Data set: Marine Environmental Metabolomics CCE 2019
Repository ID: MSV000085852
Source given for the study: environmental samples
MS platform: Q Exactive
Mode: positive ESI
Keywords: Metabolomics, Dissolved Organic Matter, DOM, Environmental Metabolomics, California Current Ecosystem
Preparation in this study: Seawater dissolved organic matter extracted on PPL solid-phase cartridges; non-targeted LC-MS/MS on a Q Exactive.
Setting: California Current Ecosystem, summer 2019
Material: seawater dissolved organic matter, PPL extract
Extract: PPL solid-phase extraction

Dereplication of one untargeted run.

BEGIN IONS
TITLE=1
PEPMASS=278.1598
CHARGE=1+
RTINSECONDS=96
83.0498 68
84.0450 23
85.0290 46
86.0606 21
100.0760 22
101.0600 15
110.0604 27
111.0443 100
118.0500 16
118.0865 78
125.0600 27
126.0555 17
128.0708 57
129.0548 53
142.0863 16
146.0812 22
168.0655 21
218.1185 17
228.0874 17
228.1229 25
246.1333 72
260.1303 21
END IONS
Likely formula C12H23NO6 ([M+H]+, ion C12H24NO6+). (p = 0.94).
Assigned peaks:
  83.0498: C5H7O+ (C7H17NO5 lost)
  84.0450: C4H6NO+ (C8H18O5 lost)
  85.0290: C4H5O2+ (C8H19NO4 lost)
  86.0606: C4H8NO+ (C8H16O5 lost)
  100.0760: C5H10NO+ (C7H14O5 lost)
  101.0600: C5H9O2+ (C7H15NO4 lost)
  110.0604: C6H8NO+ (C6H16O5 lost)
  111.0443: C6H7O2+ (C6H17NO4 lost)
  118.0500: C4H8NO3+ (C8H16O3 lost)
  118.0865: C5H12NO2+ (C7H12O4 lost)
  125.0600: C7H9O2+ (C5H15NO4 lost)
  126.0555: C6H8NO2+ (C6H16O4 lost)
  128.0708: C6H10NO2+ (C6H14O4 lost)
  129.0548: C6H9O3+ (C6H15NO3 lost)
  142.0863: C7H12NO2+ (C5H12O4 lost)
  146.0812: C6H12NO3+ (C6H12O3 lost)
  228.1229: C11H18NO4+ (CH6O2 lost)
  246.1333: C11H20NO5+ (CH4O lost)

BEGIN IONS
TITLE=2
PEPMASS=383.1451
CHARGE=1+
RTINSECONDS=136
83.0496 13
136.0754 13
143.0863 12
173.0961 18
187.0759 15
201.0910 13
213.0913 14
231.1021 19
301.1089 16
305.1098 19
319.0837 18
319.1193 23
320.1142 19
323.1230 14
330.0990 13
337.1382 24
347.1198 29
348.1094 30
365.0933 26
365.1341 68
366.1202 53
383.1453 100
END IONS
Tentative composition C17H23N2O8+. (p = 0.66).
Assigned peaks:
  83.0496: C5H7O+
  136.0754: C8H10NO+
  143.0863: C11H11+
  173.0961: C12H13O+
  187.0759: C12H11O2+ (C5H12N2O6 lost)
  201.0910: C13H13O2+ (C4H10N2O6 lost)
  213.0913: C14H13O2+ (C3H10N2O6 lost)
  231.1021: C14H15O3+ (C3H8N2O5 lost)
  320.1142: C16H18NO6+ (CH5NO2 lost)
  330.0990: C17H16NO6+ (2 H2O + NH3 lost)
  348.1094: C17H18NO7+ (H2O + NH3 lost)
  365.1341: C17H21N2O7+ (H2O lost)
  366.1202: C17H20NO8+ (NH3 lost)
  383.1453: C17H23N2O8+ precursor

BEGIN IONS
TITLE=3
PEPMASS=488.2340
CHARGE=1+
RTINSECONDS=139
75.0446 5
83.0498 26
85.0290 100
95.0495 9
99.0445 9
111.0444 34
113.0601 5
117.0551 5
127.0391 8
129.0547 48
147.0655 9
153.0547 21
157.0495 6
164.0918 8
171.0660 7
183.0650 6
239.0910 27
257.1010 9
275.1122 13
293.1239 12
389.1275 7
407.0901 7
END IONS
Likely formula C19H34O13 ([M+NH4]+, ion C19H38NO13+). Likely class: Organooxygen compounds. (p = 0.99).
Assigned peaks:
  75.0446: C3H7O2+
  83.0498: C5H7O+
  85.0290: C4H5O2+
  95.0495: C6H7O+
  99.0445: C5H7O2+
  111.0444: C6H7O2+
  113.0601: C6H9O2+
  117.0551: C5H9O3+
  127.0391: C6H7O3+
  129.0547: C6H9O3+
  147.0655: C6H11O4+
  153.0547: C8H9O3+
  157.0495: C7H9O4+
  164.0918: C6H14NO4+
  171.0660: C8H11O4+
  183.0650: C9H11O4+
  293.1239: C12H21O8+ (C7H17NO5 lost)

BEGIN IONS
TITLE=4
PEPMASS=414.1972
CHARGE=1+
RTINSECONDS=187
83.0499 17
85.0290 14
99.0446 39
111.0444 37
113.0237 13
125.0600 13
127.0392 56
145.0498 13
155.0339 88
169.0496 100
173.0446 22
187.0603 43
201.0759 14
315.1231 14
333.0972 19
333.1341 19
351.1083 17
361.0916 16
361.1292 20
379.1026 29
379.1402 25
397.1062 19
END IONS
Likely formula C16H28O11 ([M+NH4]+, ion C16H32NO11+). (p = 0.94).
Assigned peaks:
  83.0499: C5H7O+
  85.0290: C4H5O2+
  99.0446: C5H7O2+
  111.0444: C6H7O2+
  113.0237: C5H5O3+
  125.0600: C7H9O2+
  127.0392: C6H7O3+
  145.0498: C6H9O4+
  155.0339: C7H7O4+
  169.0496: C8H9O4+
  173.0446: C7H9O5+
  187.0603: C8H11O5+
  201.0759: C9H13O5+

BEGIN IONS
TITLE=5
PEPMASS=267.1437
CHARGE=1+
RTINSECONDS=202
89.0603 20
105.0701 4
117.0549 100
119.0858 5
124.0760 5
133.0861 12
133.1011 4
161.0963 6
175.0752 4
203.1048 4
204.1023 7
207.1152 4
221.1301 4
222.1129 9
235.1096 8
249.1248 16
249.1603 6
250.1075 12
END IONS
Likely formula C11H22O7 ([M+H]+, ion C11H23O7+). Likely class: Carboxylic acids and derivatives. (p = 0.96).
Assigned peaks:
  89.0603: C4H9O2+ (C7H14O5 lost)
  105.0701: C8H9+ (C3H14O7 lost)
  117.0549: C5H9O3+ (C6H14O4 lost)
  119.0858: C9H11+ (C2H12O7 lost)
  133.0861: C6H13O3+ (C5H10O4 lost)
  133.1011: C10H13+ (CH10O7 lost)
Chance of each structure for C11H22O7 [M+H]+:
  22% COC(=O)COCCOCCOCCOCCO
  78% not listed

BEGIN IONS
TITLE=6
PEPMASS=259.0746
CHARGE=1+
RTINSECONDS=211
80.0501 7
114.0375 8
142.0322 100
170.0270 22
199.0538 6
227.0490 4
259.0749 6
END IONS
Likely formula C10H14N2O4S ([M+H]+, ion C10H15N2O4S+). Likely class: Carboxylic acids and derivatives. (p = 0.98).
Assigned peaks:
  80.0501: C5H6N+ (C5H9NO4S lost)
  114.0375: C5H8NS+ (C5H7NO4 lost)
  142.0322: C6H8NOS+ (C4H7NO3 lost)
  170.0270: C7H8NO2S+ (C3H7NO2 lost)
  199.0538: C8H11N2O2S+ (C2H4O2 lost)
  227.0490: C9H11N2O3S+ (CH4O lost)
  259.0749: C10H15N2O4S+ precursor

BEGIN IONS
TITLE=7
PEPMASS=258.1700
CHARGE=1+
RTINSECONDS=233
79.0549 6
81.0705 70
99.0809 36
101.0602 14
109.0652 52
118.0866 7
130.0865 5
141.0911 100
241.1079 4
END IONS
Ion formula C13H24NO4+; adduct and structure open. (p = 0.99).
Assigned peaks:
  79.0549: C6H7+ (C7H17NO4 lost)
  81.0705: C6H9+ (C7H15NO4 lost)
  99.0809: C6H11O+ (C7H13NO3 lost)
  101.0602: C5H9O2+ (C8H15NO2 lost)
  109.0652: C7H9O+ (C6H15NO3 lost)
  118.0866: C5H12NO2+ (C8H12O2 lost)
  130.0865: C6H12NO2+ (C7H12O2 lost)
  141.0911: C8H13O2+ (C5H11NO2 lost)

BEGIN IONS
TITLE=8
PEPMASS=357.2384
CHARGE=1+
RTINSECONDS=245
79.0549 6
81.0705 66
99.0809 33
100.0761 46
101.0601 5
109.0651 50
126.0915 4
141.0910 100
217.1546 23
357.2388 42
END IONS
Ion formula C18H33N2O5+; adduct and structure open. (p = 0.93).
Assigned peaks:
  79.0549: C6H7+
  81.0705: C6H9+
  99.0809: C6H11O+
  100.0761: C5H10NO+
  101.0601: C5H9O2+
  109.0651: C7H9O+
  126.0915: C7H12NO+
  141.0910: C8H13O2+
  217.1546: C10H21N2O3+ (C8H12O2 lost)
  357.2388: C18H33N2O5+ precursor

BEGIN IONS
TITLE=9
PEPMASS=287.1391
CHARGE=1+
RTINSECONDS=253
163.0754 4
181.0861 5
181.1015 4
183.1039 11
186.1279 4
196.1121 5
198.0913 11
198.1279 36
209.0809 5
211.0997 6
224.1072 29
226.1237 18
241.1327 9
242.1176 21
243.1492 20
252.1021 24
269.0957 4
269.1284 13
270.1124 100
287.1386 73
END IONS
Likely formula C16H18N2O3 ([M+H]+, ion C16H19N2O3+). (p = 0.90).
Assigned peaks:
  163.0754: C10H11O2+ (C6H8N2O lost)
  181.0861: C10H13O3+ (C6H6N2 lost)
  181.1015: C14H13+ (C2H6N2O3 lost)
  183.1039: C13H13N+•
  186.1279: C13H16N+ (C3H3NO3 lost)
  196.1121: C14H14N+ (C2H5NO3 lost)
  198.0913: C13H12NO+ (C3H7NO2 lost)
  198.1279: C14H16N+ (C2H3NO3 lost)
  224.1072: C15H14NO+ (CH5NO2 lost)
  226.1237: C15H16NO+ (CH3NO2 lost)
  242.1176: C15H16NO2+ (CH3NO lost)
  243.1492: C15H19N2O+ (CO2 lost)
  252.1021: C16H14NO2+ (H2O + NH3 lost)
  269.1284: C16H17N2O2+ (H2O lost)
  270.1124: C16H16NO3+ (NH3 lost)
  287.1386: C16H19N2O3+ precursor

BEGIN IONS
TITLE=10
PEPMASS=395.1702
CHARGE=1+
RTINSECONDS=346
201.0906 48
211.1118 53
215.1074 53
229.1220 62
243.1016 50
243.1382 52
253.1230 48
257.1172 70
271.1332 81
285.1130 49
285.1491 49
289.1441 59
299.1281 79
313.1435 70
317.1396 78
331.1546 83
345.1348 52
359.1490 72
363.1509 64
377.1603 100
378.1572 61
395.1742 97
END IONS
Unassigned.

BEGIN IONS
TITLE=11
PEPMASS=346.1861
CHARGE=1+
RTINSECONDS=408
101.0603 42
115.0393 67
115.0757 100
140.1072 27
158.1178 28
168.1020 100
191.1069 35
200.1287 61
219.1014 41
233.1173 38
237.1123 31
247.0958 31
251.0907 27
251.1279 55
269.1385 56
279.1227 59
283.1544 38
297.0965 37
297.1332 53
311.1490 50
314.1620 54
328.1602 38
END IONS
Ion formula C16H28NO7+; adduct and structure open. (p = 0.94).
Assigned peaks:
  101.0603: C5H9O2+
  115.0393: C5H7O3+
  115.0757: C6H11O2+
  158.1178: C8H16NO2+ (C8H12O5 lost)
  168.1020: C9H14NO2+ (C7H14O5 lost)
  200.1287: C10H18NO3+ (C6H10O4 lost)
  219.1014: C13H15O3+ (C3H13NO4 lost)
  233.1173: C14H17O3+ (C2H11NO4 lost)
  237.1123: C13H17O4+ (C3H11NO3 lost)
  251.1279: C14H19O4+ (C2H9NO3 lost)
  269.1385: C14H21O5+ (C2H7NO2 lost)
  279.1227: C15H19O5+ (CH9NO2 lost)
  283.1544: C15H23O5+ (CH5NO2 lost)
  297.1332: C15H21O6+ (CH7NO lost)
  311.1490: C16H23O6+ (H2O + NH3 lost)

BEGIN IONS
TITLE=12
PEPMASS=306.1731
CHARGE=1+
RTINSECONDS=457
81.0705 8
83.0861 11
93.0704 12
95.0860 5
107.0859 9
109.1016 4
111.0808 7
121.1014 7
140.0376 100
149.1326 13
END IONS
Level 3: related to FA 11:1 amide of taurine, with +CH2 (+14.0157 Da). So [M+H]+ of C14H27NO4S. Probably one more CH2 (methylated form or homolog); the site is not known. The scaffold is a hypothesis.
Assigned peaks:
  81.0705: C6H9+
  83.0861: C6H11+
  93.0704: C7H9+
  95.0860: C7H11+
  107.0859: C8H11+ (C6H17NO4S lost)
  109.1016: C8H13+ (C6H15NO4S lost)
  111.0808: C7H11O+ (C7H17NO3S lost)
  121.1014: C9H13+ (C5H15NO4S lost)
  140.0376: C3H10NO3S+ (C11H18O lost)
  149.1326: C11H17+ (C3H11NO4S lost)

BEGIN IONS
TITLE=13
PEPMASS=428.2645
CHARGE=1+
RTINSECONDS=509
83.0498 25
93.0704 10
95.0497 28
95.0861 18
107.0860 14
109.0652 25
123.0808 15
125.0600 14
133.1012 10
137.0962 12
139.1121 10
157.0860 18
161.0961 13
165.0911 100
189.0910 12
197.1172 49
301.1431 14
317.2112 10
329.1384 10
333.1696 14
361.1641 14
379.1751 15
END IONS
Ion formula C22H38NO7+; adduct and structure open. (p = 0.98).
Assigned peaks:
  83.0498: C5H7O+
  93.0704: C7H9+
  95.0497: C6H7O+
  95.0861: C7H11+
  107.0860: C8H11+
  109.0652: C7H9O+
  123.0808: C8H11O+
  125.0600: C7H9O2+
  133.1012: C10H13+
  137.0962: C9H13O+
  139.1121: C9H15O+
  157.0860: C8H13O3+
  161.0961: C11H13O+
  165.0911: C10H13O2+
  189.0910: C12H13O2+
  197.1172: C11H17O3+
  317.2112: C20H29O3+ (C2H9NO4 lost)
  333.1696: C19H25O5+ (C3H13NO2 lost)

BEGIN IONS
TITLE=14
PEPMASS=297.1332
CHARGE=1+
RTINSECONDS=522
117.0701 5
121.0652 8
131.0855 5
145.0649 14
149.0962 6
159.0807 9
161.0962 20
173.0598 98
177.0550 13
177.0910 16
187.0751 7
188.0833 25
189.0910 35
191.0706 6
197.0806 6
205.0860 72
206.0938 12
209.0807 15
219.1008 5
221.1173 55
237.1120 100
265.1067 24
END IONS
Likely formula C15H20O6 ([M+H]+, ion C15H21O6+). (p = 0.90).
Assigned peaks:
  117.0701: C9H9+ (C6H12O6 lost)
  121.0652: C8H9O+ (C7H12O5 lost)
  131.0855: C10H11+ (C5H10O6 lost)
  145.0649: C10H9O+ (C5H12O5 lost)
  149.0962: C10H13O+ (C5H8O5 lost)
  159.0807: C11H11O+ (C4H10O5 lost)
  161.0962: C11H13O+ (C4H8O5 lost)
  177.0550: C10H9O3+ (C5H12O3 lost)
  177.0910: C11H13O2+ (C4H8O4 lost)
  187.0751: C12H11O2+ (C3H10O4 lost)
  188.0833: C12H12O2+•
  189.0910: C12H13O2+ (C3H8O4 lost)
  191.0706: C11H11O3+ (C4H10O3 lost)
  197.0806: C10H13O4+ (C5H8O2 lost)
  205.0860: C12H13O3+ (C3H8O3 lost)
  206.0938: C12H14O3+•
  209.0807: C11H13O4+ (C4H8O2 lost)
  221.1173: C13H17O3+ (C2H4O3 lost)
  237.1120: C13H17O4+ (C2H4O2 lost)

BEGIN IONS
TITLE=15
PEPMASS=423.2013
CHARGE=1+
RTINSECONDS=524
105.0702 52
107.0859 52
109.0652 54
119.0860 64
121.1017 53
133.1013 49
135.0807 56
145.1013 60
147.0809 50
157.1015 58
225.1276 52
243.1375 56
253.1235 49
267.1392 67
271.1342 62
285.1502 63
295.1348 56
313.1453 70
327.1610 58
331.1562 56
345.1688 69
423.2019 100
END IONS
Likely formula C22H30O8 ([M+H]+, ion C22H31O8+). (p = 0.91).
Assigned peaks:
  105.0702: C8H9+
  107.0859: C8H11+
  109.0652: C7H9O+
  119.0860: C9H11+
  121.1017: C9H13+
  133.1013: C10H13+
  135.0807: C9H11O+
  145.1013: C11H13+
  147.0809: C10H11O+
  157.1015: C12H13+
  225.1276: C16H17O+ (C6H14O7 lost)
  271.1342: C17H19O3+ (C5H12O5 lost)
  285.1502: C18H21O3+ (C4H10O5 lost)
  313.1453: C19H21O4+ (C3H10O4 lost)
  327.1610: C20H23O4+ (C2H8O4 lost)
  423.2019: C22H31O8+ precursor

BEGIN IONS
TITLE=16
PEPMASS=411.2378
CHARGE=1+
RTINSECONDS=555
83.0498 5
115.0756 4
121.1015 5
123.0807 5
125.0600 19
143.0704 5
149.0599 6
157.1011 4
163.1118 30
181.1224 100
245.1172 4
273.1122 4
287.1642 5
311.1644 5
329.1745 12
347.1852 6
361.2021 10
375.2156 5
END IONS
Likely formula C22H34O7 ([M+H]+, ion C22H35O7+). (p = 0.91).
Assigned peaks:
  83.0498: C5H7O+
  115.0756: C6H11O2+
  121.1015: C9H13+
  123.0807: C8H11O+
  125.0600: C7H9O2+
  143.0704: C7H11O3+
  149.0599: C9H9O2+
  157.1011: C12H13+
  163.1118: C11H15O+
  181.1224: C11H17O2+
  311.1644: C20H23O3+ (C2H12O4 lost)
  329.1745: C20H25O4+ (C2H10O3 lost)
  347.1852: C20H27O5+ (C2H8O2 lost)
  361.2021: C21H29O5+ (CH6O2 lost)

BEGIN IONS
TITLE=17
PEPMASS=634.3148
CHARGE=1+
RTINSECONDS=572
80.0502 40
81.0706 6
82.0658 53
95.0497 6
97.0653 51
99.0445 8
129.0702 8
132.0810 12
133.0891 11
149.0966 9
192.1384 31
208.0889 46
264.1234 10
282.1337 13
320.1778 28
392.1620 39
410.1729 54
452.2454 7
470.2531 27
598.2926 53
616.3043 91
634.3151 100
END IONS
Formula C33H48NO9P ([M+H]+), rings plus double bonds: 11. No structure assigned.
Assigned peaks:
  80.0502: C5H6N+
  81.0706: C6H9+
  82.0658: C5H8N+
  95.0497: C6H7O+
  97.0653: C6H9O+
  99.0445: C5H7O2+
  129.0702: C10H9+
  132.0810: C9H10N+
  133.0891: C9H11N+•
  149.0966: C10H13O+
  192.1384: C12H18NO+
  264.1234: C14H18NO4+
  282.1337: C14H20NO5+
  392.1620: C20H27NO5P+
  410.1729: C20H29NO6P+
  452.2454: C27H34NO5+ (C6H15O4P lost)
  470.2531: C20H41NO9P+ (C13H8 lost)
  598.2926: C33H45NO7P+ (2 H2O lost)
  616.3043: C33H47NO8P+ (H2O lost)
  634.3151: C33H49NO9P+ precursor

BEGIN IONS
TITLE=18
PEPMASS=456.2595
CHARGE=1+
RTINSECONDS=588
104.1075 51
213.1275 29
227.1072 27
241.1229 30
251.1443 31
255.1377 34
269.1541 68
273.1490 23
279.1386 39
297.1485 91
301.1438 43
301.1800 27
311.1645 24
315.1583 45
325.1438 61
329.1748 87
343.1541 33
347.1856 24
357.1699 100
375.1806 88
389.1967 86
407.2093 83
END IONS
Ion formula C23H38NO8+; adduct and structure open. (p = 0.99).
Assigned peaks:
  213.1275: C15H17O+
  227.1072: C15H15O2+
  241.1229: C16H17O2+
  311.1645: C20H23O3+ (C3H15NO5 lost)
  325.1438: C20H21O4+ (C3H17NO4 lost)
  329.1748: C20H25O4+ (C3H13NO4 lost)
  343.1541: C20H23O5+ (C3H15NO3 lost)
  347.1856: C20H27O5+ (C3H11NO3 lost)
  357.1699: C21H25O5+ (C2H13NO3 lost)
  375.1806: C21H27O6+ (C2H11NO2 lost)
  389.1967: C22H29O6+ (CH9NO2 lost)

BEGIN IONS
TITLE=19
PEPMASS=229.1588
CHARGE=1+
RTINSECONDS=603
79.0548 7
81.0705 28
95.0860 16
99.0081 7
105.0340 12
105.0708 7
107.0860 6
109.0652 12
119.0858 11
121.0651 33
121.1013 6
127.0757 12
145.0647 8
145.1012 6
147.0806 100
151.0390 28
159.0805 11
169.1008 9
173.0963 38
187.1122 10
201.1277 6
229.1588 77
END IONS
Ion formula C16H21O+; adduct and structure open. (p = 1.00).
Assigned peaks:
  79.0548: C6H7+ (C10H14O lost)
  81.0705: C6H9+ (C10H12O lost)
  95.0860: C7H11+ (C9H10O lost)
  105.0340: C7H5O+ (C9H16 lost)
  105.0708: C8H9+ (C8H12O lost)
  107.0860: C8H11+ (C8H10O lost)
  109.0652: C7H9O+ (C9H12 lost)
  119.0858: C9H11+ (C7H10O lost)
  121.0651: C8H9O+ (C8H12 lost)
  121.1013: C9H13+ (C7H8O lost)
  145.0647: C10H9O+ (C6H12 lost)
  145.1012: C11H13+ (C5H8O lost)
  147.0806: C10H11O+ (C6H10 lost)
  159.0805: C11H11O+ (C5H10 lost)
  169.1008: C13H13+ (C3H8O lost)
  173.0963: C12H13O+ (C4H8 lost)
  187.1122: C13H15O+ (C3H6 lost)
  201.1277: C14H17O+ (C2H4 lost)
  229.1588: C16H21O+ precursor

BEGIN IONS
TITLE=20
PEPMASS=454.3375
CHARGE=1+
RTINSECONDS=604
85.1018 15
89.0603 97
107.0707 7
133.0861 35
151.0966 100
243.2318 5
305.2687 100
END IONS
Likely formula C22H44O8 ([M+NH4]+, ion C22H48NO8+). (p = 0.98).
Assigned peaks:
  85.1018: C6H13+
  89.0603: C4H9O2+
  107.0707: C4H11O3+
  133.0861: C6H13O3+
  151.0966: C6H15O4+
  243.2318: C15H31O2+
  305.2687: C17H37O4+ (C5H11NO4 lost)
